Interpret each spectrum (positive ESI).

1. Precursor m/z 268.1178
268.117 12 precursor
251.128 9
165.055 47 C9H9O3+ (C4H9NO2 lost)
123.044 58 C7H7O2+ (C6H11NO3 lost)
121.084 15
120.081 33 C8H10N+ (C5H8O5 lost)
110.072 8
109.065 8 C7H9O+ (C6H9NO4 lost)
107.086 9 C8H11+ (C5H7NO5 lost)
104.071 21 C4H10NO2+ (C9H8O3 lost)
87.064 10
86.097 12 C5H12N+ (C8H6O5 lost)
86.060 100 C4H8NO+ (C9H10O4 lost)
84.081 14 C5H10N+ (C8H8O5 lost)
81.070 15 C6H9+ (C7H9NO5 lost)
72.081 10 C4H10N+ (C9H8O5 lost)
70.066 9 C4H8N+ (C9H10O5 lost)
57.070 14 C4H9+
Likely formula C13H17NO5 ([M+H]+, ion C13H18NO5+). Retention 94 s.
Possible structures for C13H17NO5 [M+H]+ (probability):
  O=C(O)CCCNC(=O)CCc1ccc(O)c(O)c1 (in silico) 22%
  none of these 78%

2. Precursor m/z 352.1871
253.119 8 C12H17N2O4+ (C5H9NO lost)
235.108 16 C12H15N2O3+ (C5H11NO2 lost)
182.082 33 C9H12NO3+ (C8H14N2O2 lost)
171.113 37 C8H15N2O2+ (C9H11NO3 lost)
166.087 9 C9H12NO2+ (C8H14N2O3 lost)
165.055 16 C9H9O3+ (C8H17N3O2 lost)
161.092 6 C6H13N2O3+ (C11H13NO2 lost)
144.122 8
143.118 100 C7H15N2O+
136.076 20 C8H10NO+
130.087 7 C6H12NO2+
120.081 25 C8H10N+
116.071 10 C5H10NO2+
86.096 11 C5H12N+
84.081 14 C5H10N+
84.045 5 C4H6NO+
72.081 73 C4H10N+
70.065 9 C4H8N+
Likely formula C17H25N3O5 ([M+H]+, ion C17H26N3O5+). Class: Polypeptides. Retention 77 s.
Possible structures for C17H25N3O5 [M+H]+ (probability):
  Ala-Val-Tyr, CC(N)C(=O)NC(C(=O)NC(Cc1ccc(O)cc1)C(=O)O)C(C)C 51%
  Val-Ala-Tyr, CC(NC(=O)C(N)C(C)C)C(=O)NC(Cc1ccc(O)cc1)C(=O)O 10%
  Gly-Leu-Tyr, CC(C)CC(NC(=O)CN)C(=O)NC(Cc1ccc(O)cc1)C(=O)O 8%
  none of these 31%

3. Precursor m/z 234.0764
234.076 100 precursor
217.097 4
217.069 10
216.123 5
216.066 78 C12H10NO3+ (H2O lost)
198.113 4
193.931 6
189.074 11
188.071 73 C11H10NO2+ (CH2O2 lost)
187.145 9
181.087 4
132.102 8
114.066 6
109.065 4 C7H9O+ (C5H3NO3 lost)
90.055 12
86.097 9
84.081 4
74.060 35
Likely formula C12H11NO4 ([M+H]+, ion C12H12NO4+). Retention 80 s.

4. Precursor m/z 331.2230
331.223 56 precursor
268.191 16 C15H26NO3+ (CH5NO2 lost)
230.158 7
229.155 11 C11H21N2O3+ (C5H10O2 lost)
171.113 7 C8H15N2O2+ (C8H16O3 lost)
167.071 10 C9H11O3+ (C7H20N2O2 lost)
146.028 9
132.102 11 C6H14NO2+ (C10H17NO3 lost)
131.090 6
130.087 84 C6H12NO2+
129.102 10 C6H13N2O+
116.071 16 C5H10NO2+
91.890 7
86.097 29 C5H12N+
84.081 100 C5H10N+
84.045 6 C4H6NO+
72.081 27 C4H10N+
70.065 29 C4H8N+
Likely formula C16H30N2O5 ([M+H]+, ion C16H31N2O5+). Class: Carboxylic acids and derivatives. Retention 85 s.

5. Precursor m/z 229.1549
229.155 14 precursor
212.129 12 C11H18NO3+ (NH3 lost)
212.093 8
211.108 28
194.118 11 C11H16NO2+ (H2O + NH3 lost)
169.097 5 C8H13N2O2+ (C3H8O lost)
141.103 28 C7H13N2O+ (C4H8O2 lost)
130.087 5 C6H12NO2+ (C5H9NO lost)
127.076 6 C7H11O2+ (C4H10N2O lost)
117.074 6
116.071 100 C5H10NO2+ (C6H11NO lost)
109.065 6 C7H9O+ (C4H12N2O2 lost)
104.071 16 C4H10NO2+ (C7H11NO lost)
86.097 80 C5H12N+ (C6H9NO3 lost)
86.060 6 C4H8NO+ (C7H13NO2 lost)
81.070 13 C6H9+ (C5H12N2O3 lost)
72.081 16 C4H10N+ (C7H11NO3 lost)
70.066 24 C4H8N+ (C7H13NO3 lost)
Likely formula C11H20N2O3 ([M+H]+, ion C11H21N2O3+). Class: Carboxylic acids and derivatives. Retention 85 s.
Possible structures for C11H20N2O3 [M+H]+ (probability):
  Leucylproline, CC(C)CC(N)C(=O)N1CCCC1C(=O)O 30%
  H-Ile-Pro-OH, CCC(C)C(N)C(=O)N1CCCC1C(=O)O 15%
  none of these 55%

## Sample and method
Organism: Homo sapiens
Mass spectrometer: Q Exactive
Preparation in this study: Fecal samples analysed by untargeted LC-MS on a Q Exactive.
Material: feces
Clinical group: inflammatory bowel disease
Dataset: IBD Stool Samples Metabolomics
